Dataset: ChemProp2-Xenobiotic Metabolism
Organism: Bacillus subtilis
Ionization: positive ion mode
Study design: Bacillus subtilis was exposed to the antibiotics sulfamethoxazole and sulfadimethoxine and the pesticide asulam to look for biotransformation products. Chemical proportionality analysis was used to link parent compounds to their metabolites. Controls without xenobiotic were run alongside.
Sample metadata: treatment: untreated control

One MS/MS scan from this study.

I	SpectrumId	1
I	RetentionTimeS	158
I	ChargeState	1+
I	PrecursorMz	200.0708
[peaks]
  70.066: 3
  74.097: 7
  75.100: 3
  91.054: 2
  116.070: 3
  117.069: 4 [C9H9+ loss of C3HNO2]
  121.065: 2
  128.950: 3
  130.064: 2
  131.049: 2
  144.081: 6 [C10H10N+ loss of C2O2]
  145.065: 13 [C10H9O+ loss of C2HNO]
  154.065: 4 [C11H8N+ loss of CH2O2]
  155.060: 3
  172.076: 89 [C11H10NO+ loss of CO]
  182.059: 4
  185.047: 12 [C11H7NO2+•]
  200.069: 100 [precursor]
Result: Ion formula C12H10NO2+; adduct and structure open. (p = 0.99)
